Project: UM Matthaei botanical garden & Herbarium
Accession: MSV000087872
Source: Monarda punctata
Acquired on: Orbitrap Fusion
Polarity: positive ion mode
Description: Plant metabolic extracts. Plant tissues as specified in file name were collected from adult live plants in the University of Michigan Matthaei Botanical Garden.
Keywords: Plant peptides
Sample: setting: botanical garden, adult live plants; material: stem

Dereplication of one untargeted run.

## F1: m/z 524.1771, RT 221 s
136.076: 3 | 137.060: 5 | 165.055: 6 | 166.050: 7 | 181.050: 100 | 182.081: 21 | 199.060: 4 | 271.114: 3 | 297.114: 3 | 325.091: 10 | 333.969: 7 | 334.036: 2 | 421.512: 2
Likely formula C24H29NO12 ([M+H]+, ion C24H30NO12+). Estimated probability 0.94.
Fragment ions: 182.081 C9H12NO3+ | 181.050 C9H9O4+ | 166.050 C8H8NO3+ | 165.055 C9H9O3+ | 137.060 C8H9O2+
Ranked candidates for C24H29NO12 [M+H]+: COc1cc(C(=O)NC(Cc2ccc(O)cc2)C(=O)O)cc(OC)c1OC1OC(CO)C(O)C(O)C1O (in silico): 0.15 | none of these: 0.85

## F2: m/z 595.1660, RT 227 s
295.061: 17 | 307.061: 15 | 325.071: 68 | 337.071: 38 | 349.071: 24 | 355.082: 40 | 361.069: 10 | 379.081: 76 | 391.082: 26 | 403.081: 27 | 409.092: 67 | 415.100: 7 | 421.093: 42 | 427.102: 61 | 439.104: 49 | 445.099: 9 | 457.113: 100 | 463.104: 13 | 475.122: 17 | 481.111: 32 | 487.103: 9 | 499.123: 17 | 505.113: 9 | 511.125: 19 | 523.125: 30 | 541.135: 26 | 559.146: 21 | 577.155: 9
C27H30O15, seen as [M+H]+. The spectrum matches Vicenin 2, O=c1cc(-c2ccc(O)cc2)oc2c(C3OC(CO)C(O)C(O)C3O)c(O)c(C3OC(CO)C(O)C(O)C3O)c(O)c12 (MSI level 2).
Fragment ions: 559.146 C27H27O13+ (2 H2O lost) | 541.135 C27H25O12+ (3 H2O lost) | 523.125 C27H23O11+ (H8O4 lost) | 511.125 C26H23O11+ (CH8O4 lost) | 505.113 C27H21O10+ (H10O5 lost) | 499.123 C25H23O11+ (C2H8O4 lost) | 463.104 C25H19O9+ | 457.113 C23H21O10+ | 445.099 C18H21O13+ | 427.102 C22H19O9+ | 355.082 C19H15O7+ | 337.071 C19H13O6+ | 325.071 C18H13O6+ | 307.061 C18H11O5+ | 295.061 C17H11O5+

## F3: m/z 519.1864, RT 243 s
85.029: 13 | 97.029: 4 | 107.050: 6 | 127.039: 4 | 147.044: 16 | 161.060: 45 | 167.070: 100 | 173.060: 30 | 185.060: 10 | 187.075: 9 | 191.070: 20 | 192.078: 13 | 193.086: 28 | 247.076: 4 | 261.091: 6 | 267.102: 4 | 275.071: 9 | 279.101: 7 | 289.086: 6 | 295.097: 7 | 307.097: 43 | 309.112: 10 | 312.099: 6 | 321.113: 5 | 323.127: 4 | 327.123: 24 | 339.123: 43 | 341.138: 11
Best ion formula, uncertain: C26H31O11+. Estimated probability 0.82.
Fragment ions: 341.138 C20H21O5+ | 339.123 C20H19O5+ | 327.123 C19H19O5+ | 323.127 C20H19O4+ | 321.113 C20H17O4+ | 309.112 C19H17O4+ | 307.097 C19H15O4+ | 295.097 C18H15O4+ | 279.101 C18H15O3+ | 275.071 C18H11O3+ | 261.091 C18H13O2+ | 193.086 C11H13O3+ | 192.078 C11H12O3+• | 191.070 C11H11O3+ | 187.075 C12H11O2+ | 185.060 C12H9O2+ | 173.060 C11H9O2+ | 167.070 C9H11O3+ | 161.060 C10H9O2+ | 147.044 C9H7O2+ | 107.050 C7H7O+ | 97.029 C5H5O2+ | 85.029 C4H5O2+

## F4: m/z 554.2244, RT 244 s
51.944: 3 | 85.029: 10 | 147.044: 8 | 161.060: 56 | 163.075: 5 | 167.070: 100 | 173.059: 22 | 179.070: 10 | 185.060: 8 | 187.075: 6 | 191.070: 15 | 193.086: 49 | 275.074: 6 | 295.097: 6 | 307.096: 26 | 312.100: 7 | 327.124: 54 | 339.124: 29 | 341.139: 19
Likely formula C26H32O12 ([M+NH4]+, ion C26H36NO12+). Estimated probability 0.96.
Fragment ions: 341.139 C20H21O5+ | 327.124 C19H19O5+ | 295.097 C18H15O4+ | 193.086 C11H13O3+ | 191.070 C11H11O3+ | 187.075 C12H11O2+ | 185.060 C12H9O2+ | 179.070 C10H11O3+ | 173.059 C11H9O2+ | 167.070 C9H11O3+ | 161.060 C10H9O2+ | 147.044 C9H7O2+ | 85.029 C4H5O2+

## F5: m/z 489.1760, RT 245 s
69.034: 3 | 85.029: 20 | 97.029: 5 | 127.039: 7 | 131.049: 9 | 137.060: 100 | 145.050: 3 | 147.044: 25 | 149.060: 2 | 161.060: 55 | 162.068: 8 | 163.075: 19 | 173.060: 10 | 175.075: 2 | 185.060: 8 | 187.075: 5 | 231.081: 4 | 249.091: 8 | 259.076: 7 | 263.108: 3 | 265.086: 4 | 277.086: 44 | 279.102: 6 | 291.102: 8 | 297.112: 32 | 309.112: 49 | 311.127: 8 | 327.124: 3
Ion formula C25H29O10+; adduct and structure open. Estimated probability 1.00.
Fragment ions: 311.127 C19H19O4+ | 309.112 C19H17O4+ | 297.112 C18H17O4+ | 291.102 C19H15O3+ | 279.102 C18H15O3+ | 277.086 C18H13O3+ | 265.086 C17H13O3+ | 259.076 C18H11O2+ | 249.091 C17H13O2+ | 187.075 C12H11O2+ | 185.060 C12H9O2+ | 173.060 C11H9O2+ | 163.075 C10H11O2+ | 161.060 C10H9O2+ | 147.044 C9H7O2+ | 137.060 C8H9O2+ | 131.049 C9H7O+ | 127.039 C6H7O3+ | 97.029 C5H5O2+ | 85.029 C4H5O2+

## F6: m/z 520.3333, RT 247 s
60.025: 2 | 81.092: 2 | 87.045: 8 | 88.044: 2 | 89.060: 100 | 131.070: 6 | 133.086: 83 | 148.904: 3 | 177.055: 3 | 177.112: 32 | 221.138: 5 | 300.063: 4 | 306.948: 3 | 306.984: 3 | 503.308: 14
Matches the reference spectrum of undecaethylene glycol. Formula C22H46O12, ion [M+NH4]+, structure O(CCO)CCOCCOCCOCCOCCOCCOCCOCCOCCOCCO.
Fragment ions: 503.308 C22H47O12+ (NH3 lost) | 221.138 C10H21O5+ | 177.112 C8H17O4+ | 133.086 C6H13O3+ | 131.070 C6H11O3+ | 89.060 C4H9O2+ | 87.045 C4H7O2+

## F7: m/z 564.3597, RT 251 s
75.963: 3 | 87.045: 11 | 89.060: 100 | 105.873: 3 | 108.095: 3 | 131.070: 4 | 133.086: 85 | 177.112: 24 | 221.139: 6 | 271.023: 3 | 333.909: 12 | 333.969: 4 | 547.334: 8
Level 3: C24H50O13 | [M+NH4]+ | dodecaethylene glycol or isomer | OCCOCCOCCOCCOCCOCCOCCOCCOCCOCCOCCOCCO.
Fragment ions: 547.334 C24H51O13+ (NH3 lost) | 221.139 C10H21O5+ | 177.112 C8H17O4+ | 133.086 C6H13O3+ | 131.070 C6H11O3+ | 89.060 C4H9O2+ | 87.045 C4H7O2+

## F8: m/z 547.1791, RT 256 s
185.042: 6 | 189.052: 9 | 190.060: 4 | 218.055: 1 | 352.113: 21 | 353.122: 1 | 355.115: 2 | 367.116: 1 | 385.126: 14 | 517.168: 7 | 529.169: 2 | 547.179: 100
Likely formula C25H32O12 ([M+Na]+, ion C25H32NaO12+). Estimated probability 0.99.
Fragment ions: 547.179 precursor | 529.169 C25H30NaO11+ (H2O lost) | 517.168 C24H30NaO11+ (CH2O lost) | 385.126 C19H22NaO7+ | 367.116 C19H20NaO6+ | 355.115 C18H20NaO6+ | 353.122 C15H22NaO8+ | 352.113 C15H21NaO8+• | 190.060 C9H11NaO3+• | 189.052 C9H10NaO3+ | 185.042 C6H10NaO5+
Ranked candidates for C25H32O12 [M+Na]+: COc1cc(C(=O)C(CO)Oc2ccc(CCCO)cc2OC2OC(CO)C(O)C(O)C2O)ccc1O (in silico): 0.17 | none of these: 0.83

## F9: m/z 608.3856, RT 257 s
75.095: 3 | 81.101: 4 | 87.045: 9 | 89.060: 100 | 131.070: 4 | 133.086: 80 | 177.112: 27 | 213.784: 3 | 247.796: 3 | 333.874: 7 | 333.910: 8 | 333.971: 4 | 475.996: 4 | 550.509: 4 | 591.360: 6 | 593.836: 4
C26H54O14, seen as [M+NH4]+; assigned to HO-PEG13-OH, OCCOCCOCCOCCOCCOCCOCCOCCOCCOCCOCCOCCOCCO. Estimated probability 0.95.
Fragment ions: 591.360 C26H55O14+ (NH3 lost) | 177.112 C8H17O4+ | 133.086 C6H13O3+ | 89.060 C4H9O2+ | 87.045 C4H7O2+
Ranked candidates for C26H54O14 [M+NH4]+: HO-PEG13-OH, OCCOCCOCCOCCOCCOCCOCCOCCOCCOCCOCCOCCOCCO: 0.95 | none of these: 0.05

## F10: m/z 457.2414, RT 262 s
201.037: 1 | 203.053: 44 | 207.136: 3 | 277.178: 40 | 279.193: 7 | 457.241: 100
Likely formula C21H38O9 ([M+Na]+, ion C21H38NaO9+). Estimated probability 0.99.
Fragment ions: 457.241 precursor | 279.193 C15H28NaO3+ | 277.178 C15H26NaO3+ | 207.136 C11H20NaO2+ | 203.053 C6H12NaO6+

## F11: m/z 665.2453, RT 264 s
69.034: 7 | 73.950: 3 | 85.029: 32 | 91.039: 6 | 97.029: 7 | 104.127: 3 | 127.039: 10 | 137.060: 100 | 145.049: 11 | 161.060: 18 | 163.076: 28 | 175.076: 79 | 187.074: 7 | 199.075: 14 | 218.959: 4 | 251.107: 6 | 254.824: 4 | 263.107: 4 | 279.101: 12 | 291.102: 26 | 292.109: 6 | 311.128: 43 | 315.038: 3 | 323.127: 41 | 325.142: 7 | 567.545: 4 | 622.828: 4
Ion formula C32H41O15+; adduct and structure open. Estimated probability 0.99.
Fragment ions: 323.127 C20H19O4+ | 311.128 C19H19O4+ | 291.102 C19H15O3+ | 251.107 C17H15O2+ | 199.075 C13H11O2+ | 175.076 C11H11O2+ | 163.076 C10H11O2+ | 161.060 C10H9O2+ | 145.049 C6H9O4+ | 137.060 C8H9O2+ | 127.039 C6H7O3+ | 97.029 C5H5O2+ | 91.039 C3H7O3+ | 85.029 C4H5O2+ | 69.034 C4H5O+

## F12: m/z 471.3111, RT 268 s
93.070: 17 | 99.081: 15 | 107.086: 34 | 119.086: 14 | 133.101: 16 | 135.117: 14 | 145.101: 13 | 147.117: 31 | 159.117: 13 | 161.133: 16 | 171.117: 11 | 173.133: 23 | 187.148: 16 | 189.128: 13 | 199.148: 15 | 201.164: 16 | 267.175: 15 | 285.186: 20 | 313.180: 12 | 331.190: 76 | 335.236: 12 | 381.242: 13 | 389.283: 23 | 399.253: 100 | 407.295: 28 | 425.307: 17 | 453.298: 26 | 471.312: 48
Ion formula C29H43O5+; adduct and structure open. Estimated probability 1.00.
Fragment ions: 471.312 precursor | 425.307 C28H41O3+ (CH2O2 lost) | 407.295 C28H39O2+ (CH2O2 + H2O lost) | 399.253 C25H35O4+ (C4H8O lost) | 389.283 C28H37O+ (CH6O4 lost) | 381.242 C25H33O3+ (C4H10O2 lost) | 335.236 C24H31O+ | 331.190 C20H27O4+ | 313.180 C20H25O3+ | 285.186 C19H25O2+ | 267.175 C19H23O+ | 201.164 C15H21+ | 199.148 C15H19+ | 189.128 C13H17O+ | 187.148 C14H19+ | 173.133 C13H17+ | 171.117 C13H15+ | 161.133 C12H17+ | 159.117 C12H15+ | 147.117 C11H15+ | 145.101 C11H13+ | 135.117 C10H15+ | 133.101 C10H13+ | 119.086 C9H11+ | 107.086 C8H11+ | 99.081 C6H11O+ | 93.070 C7H9+

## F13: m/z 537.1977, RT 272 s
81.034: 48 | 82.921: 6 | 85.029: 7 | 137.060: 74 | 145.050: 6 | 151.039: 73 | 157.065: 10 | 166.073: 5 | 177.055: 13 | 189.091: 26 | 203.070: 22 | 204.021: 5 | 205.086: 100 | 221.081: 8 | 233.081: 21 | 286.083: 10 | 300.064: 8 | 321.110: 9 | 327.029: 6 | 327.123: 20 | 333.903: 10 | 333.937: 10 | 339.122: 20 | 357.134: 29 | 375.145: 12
Likely formula C26H32O12 ([M+H]+, ion C26H33O12+). Estimated probability 0.97.
Fragment ions: 375.145 C20H23O7+ | 357.134 C20H21O6+ | 339.122 C20H19O5+ | 327.123 C19H19O5+ | 286.083 C16H14O5+• | 233.081 C13H13O4+ | 221.081 C12H13O4+ | 205.086 C12H13O3+ | 203.070 C12H11O3+ | 189.091 C12H13O2+ | 177.055 C10H9O3+ | 157.065 C11H9O+ | 151.039 C8H7O3+ | 145.050 C6H9O4+ | 137.060 C8H9O2+ | 85.029 C4H5O2+ | 81.034 C5H5O+
Ranked candidates for C26H32O12 [M+H]+: 1-Hydroxypinoresinol 1-O-glucoside, COc1cc(C2OCC3(OC4OC(CO)C(O)C(O)C4O)C(c4ccc(O)c(OC)c4)OCC23)ccc1O: 0.13 | COc1cc(C2OCC(C(=O)c3ccc(OC4OC(CO)C(O)C(O)C4O)c(OC)c3)C2CO)ccc1O: 0.07 | COc1cc(C(=O)C2COC(c3ccc(OC4OC(CO)C(O)C(O)C4O)c(OC)c3)C2CO)ccc1O: 0.05 | none of these: 0.75

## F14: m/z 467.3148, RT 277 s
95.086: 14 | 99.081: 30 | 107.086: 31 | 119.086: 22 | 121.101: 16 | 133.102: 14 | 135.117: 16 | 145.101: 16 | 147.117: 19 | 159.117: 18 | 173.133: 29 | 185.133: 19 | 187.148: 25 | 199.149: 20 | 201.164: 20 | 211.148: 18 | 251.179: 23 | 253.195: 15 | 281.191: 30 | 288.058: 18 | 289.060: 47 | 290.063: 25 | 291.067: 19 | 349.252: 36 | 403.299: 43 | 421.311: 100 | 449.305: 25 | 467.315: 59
Ion formula C30H43O4+; adduct and structure open. Estimated probability 1.00.
Fragment ions: 467.315 precursor | 449.305 C30H41O3+ (H2O lost) | 421.311 C29H41O2+ (CH2O2 lost) | 403.299 C29H39O+ (CH2O2 + H2O lost) | 349.252 C25H33O+ | 281.191 C20H25O+ | 253.195 C19H25+ | 251.179 C19H23+ | 211.148 C16H19+ | 201.164 C15H21+ | 199.149 C15H19+ | 187.148 C14H19+ | 185.133 C14H17+ | 173.133 C13H17+ | 159.117 C12H15+ | 147.117 C11H15+ | 145.101 C11H13+ | 135.117 C10H15+ | 133.102 C10H13+ | 121.101 C9H13+ | 119.086 C9H11+ | 107.086 C8H11+ | 99.081 C6H11O+ | 95.086 C7H11+

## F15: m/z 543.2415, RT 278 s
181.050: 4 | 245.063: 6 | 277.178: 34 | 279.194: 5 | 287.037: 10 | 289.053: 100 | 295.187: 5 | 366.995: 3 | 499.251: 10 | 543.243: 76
Likely formula C24H40O12 ([M+Na]+, ion C24H40NaO12+). Estimated probability 0.93.
Fragment ions: 543.243 precursor | 499.251 C23H40NaO10+ (CO2 lost) | 295.187 C15H28NaO4+ | 289.053 C9H14NaO9+ | 287.037 C9H12NaO9+ | 279.194 C15H28NaO3+ | 277.178 C15H26NaO3+ | 245.063 C8H14NaO7+

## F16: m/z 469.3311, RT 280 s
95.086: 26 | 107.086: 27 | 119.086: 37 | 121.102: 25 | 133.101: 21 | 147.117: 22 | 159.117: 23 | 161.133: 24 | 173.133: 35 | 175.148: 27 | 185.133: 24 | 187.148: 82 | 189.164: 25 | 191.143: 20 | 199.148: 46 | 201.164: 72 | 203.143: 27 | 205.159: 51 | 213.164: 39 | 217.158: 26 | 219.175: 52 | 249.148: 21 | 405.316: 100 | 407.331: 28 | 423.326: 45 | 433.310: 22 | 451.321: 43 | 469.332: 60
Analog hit: a known compound | C=C(C)C1CCC2(C(=O)O)CCC3(C)C(CCC4C5(C)CCC(=O)C(C)(C)C5C(O)CC43C)C12 | [M+H]+ | delta -2.0157 | -H2. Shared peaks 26, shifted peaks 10. Formula C30H44O4, [M+H]+. Most simply two fewer hydrogens (one more ring or double bond), position undetermined. The link is tentative.
Fragment ions: 469.332 precursor | 451.321 C30H43O3+ (H2O lost) | 433.310 C30H41O2+ (2 H2O lost) | 407.331 C29H43O+ (CH2O3 lost) | 405.316 C29H41O+ (CH2O2 + H2O lost) | 219.175 C15H23O+ | 217.158 C15H21O+ | 213.164 C16H21+ | 205.159 C14H21O+ | 203.143 C14H19O+ | 201.164 C15H21+ | 199.148 C15H19+ | 191.143 C13H19O+ | 189.164 C14H21+ | 187.148 C14H19+ | 185.133 C14H17+ | 175.148 C13H19+ | 173.133 C13H17+ | 161.133 C12H17+ | 159.117 C12H15+ | 147.117 C11H15+ | 133.101 C10H13+ | 121.102 C9H13+ | 119.086 C9H11+ | 107.086 C8H11+ | 95.086 C7H11+

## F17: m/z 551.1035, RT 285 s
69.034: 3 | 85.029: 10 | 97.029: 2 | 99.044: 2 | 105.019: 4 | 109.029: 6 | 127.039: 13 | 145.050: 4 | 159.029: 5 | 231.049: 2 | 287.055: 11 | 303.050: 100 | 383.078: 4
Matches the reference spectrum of Quercetin 3-O-malonylglucoside. Formula C24H22O15, ion [M+H]+, structure O=C(O)CC(=O)OCC1OC(Oc2c(-c3ccc(O)c(O)c3)oc3cc(O)cc(O)c3c2=O)C(O)C(O)C1O. A positional isomer or stereoisomer could give the same spectrum.
Fragment ions: 303.050 C15H11O7+ | 231.049 C9H11O7+ | 159.029 C6H7O5+ | 145.050 C6H9O4+ | 127.039 C6H7O3+ | 109.029 C6H5O2+ | 105.019 C3H5O4+ | 99.044 C5H7O2+ | 97.029 C5H5O2+ | 85.029 C4H5O2+ | 69.034 C4H5O+

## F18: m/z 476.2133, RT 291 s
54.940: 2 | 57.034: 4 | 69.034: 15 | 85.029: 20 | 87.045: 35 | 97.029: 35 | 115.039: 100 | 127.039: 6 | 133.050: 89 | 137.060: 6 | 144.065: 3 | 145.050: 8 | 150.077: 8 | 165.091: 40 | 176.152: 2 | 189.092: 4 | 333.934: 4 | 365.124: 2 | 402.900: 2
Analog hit: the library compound | CC(C)=CCc1cc(OC2OC(COC3OCC(O)(CO)C3O)C(O)C(O)C2O)ccc1O | [M+NH4]+ | delta -14.0157 | -CH2. (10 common, 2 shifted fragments) Formula C21H30O11, [M+NH4]+. The scaffold is a hypothesis.
Fragment ions: 189.092 C12H13O2+ | 165.091 C10H13O2+ | 150.077 C5H12NO4+ | 145.050 C6H9O4+ | 133.050 C5H9O4+ | 127.039 C6H7O3+ | 115.039 C5H7O3+ | 97.029 C5H5O2+ | 87.045 C4H7O2+ | 85.029 C4H5O2+ | 69.034 C4H5O+ | 57.034 C3H5O+

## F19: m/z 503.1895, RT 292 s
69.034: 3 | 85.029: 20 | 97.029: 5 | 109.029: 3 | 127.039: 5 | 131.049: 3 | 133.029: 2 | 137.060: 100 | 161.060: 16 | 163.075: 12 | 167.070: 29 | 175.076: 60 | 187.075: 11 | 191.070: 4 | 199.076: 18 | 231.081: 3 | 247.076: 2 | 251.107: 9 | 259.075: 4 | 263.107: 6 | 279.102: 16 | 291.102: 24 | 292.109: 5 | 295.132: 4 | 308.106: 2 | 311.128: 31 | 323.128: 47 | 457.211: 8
Ion formula C26H31O10+; adduct and structure open. Estimated probability 1.00.
Fragment ions: 323.128 C20H19O4+ | 311.128 C19H19O4+ | 291.102 C19H15O3+ | 279.102 C18H15O3+ | 263.107 C18H15O2+ | 251.107 C17H15O2+ | 199.076 C13H11O2+ | 187.075 C12H11O2+ | 175.076 C11H11O2+ | 167.070 C9H11O3+ | 163.075 C10H11O2+ | 161.060 C10H9O2+ | 137.060 C8H9O2+ | 127.039 C6H7O3+ | 97.029 C5H5O2+ | 85.029 C4H5O2+

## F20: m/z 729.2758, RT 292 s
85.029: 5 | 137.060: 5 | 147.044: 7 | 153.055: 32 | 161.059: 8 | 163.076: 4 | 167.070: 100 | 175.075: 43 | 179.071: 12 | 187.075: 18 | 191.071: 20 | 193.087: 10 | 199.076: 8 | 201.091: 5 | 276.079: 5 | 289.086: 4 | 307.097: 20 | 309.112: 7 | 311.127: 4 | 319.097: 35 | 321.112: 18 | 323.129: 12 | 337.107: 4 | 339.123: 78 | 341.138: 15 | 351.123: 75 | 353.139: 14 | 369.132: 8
Ion formula C37H45O15+; adduct and structure open. Estimated probability 0.93.
Fragment ions: 353.139 C21H21O5+ | 351.123 C21H19O5+ | 341.138 C20H21O5+ | 339.123 C20H19O5+ | 337.107 C20H17O5+ | 321.112 C20H17O4+ | 319.097 C20H15O4+ | 311.127 C19H19O4+ | 309.112 C19H17O4+ | 307.097 C19H15O4+ | 289.086 C19H13O3+ | 201.091 C13H13O2+ | 199.076 C13H11O2+ | 193.087 C11H13O3+ | 191.071 C11H11O3+ | 187.075 C12H11O2+ | 179.071 C10H11O3+ | 175.075 C11H11O2+ | 167.070 C9H11O3+ | 161.059 C10H9O2+ | 153.055 C8H9O3+ | 147.044 C9H7O2+ | 137.060 C8H9O2+ | 85.029 C4H5O2+

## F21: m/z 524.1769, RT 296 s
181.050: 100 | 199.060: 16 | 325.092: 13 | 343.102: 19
Likely formula C24H26O12 ([M+NH4]+, ion C24H30NO12+). Estimated probability 1.00.
Fragment ions: 343.102 C15H19O9+ | 325.092 C15H17O8+ | 199.060 C9H11O5+ | 181.050 C9H9O4+
Ranked candidates for C24H26O12 [M+NH4]+: COc1cc(C(=O)OCC2OC(Oc3ccccc3C=CC(=O)O)C(O)C(O)C2O)cc(OC)c1O (in silico): 0.13 | none of these: 0.87

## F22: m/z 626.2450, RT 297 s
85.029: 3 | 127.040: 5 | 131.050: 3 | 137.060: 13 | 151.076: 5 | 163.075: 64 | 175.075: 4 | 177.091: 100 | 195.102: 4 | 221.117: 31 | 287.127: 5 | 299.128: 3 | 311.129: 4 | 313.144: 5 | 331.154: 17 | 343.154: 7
Likely formula C29H36O14 ([M+NH4]+, ion C29H40NO14+). Estimated probability 0.90.
Fragment ions: 343.154 C20H23O5+ | 331.154 C19H23O5+ | 313.144 C19H21O4+ | 221.117 C13H17O3+ | 177.091 C11H13O2+ | 163.075 C10H11O2+ | 151.076 C9H11O2+ | 137.060 C8H9O2+ | 127.040 C6H7O3+
Ranked candidates for C29H36O14 [M+NH4]+: COc1cc(C2Oc3c(OC)cc(CCCO)cc3C2COC2OC(COC(=O)CC(=O)O)C(O)C(O)C2O)ccc1O (in silico): 0.19 | none of these: 0.81
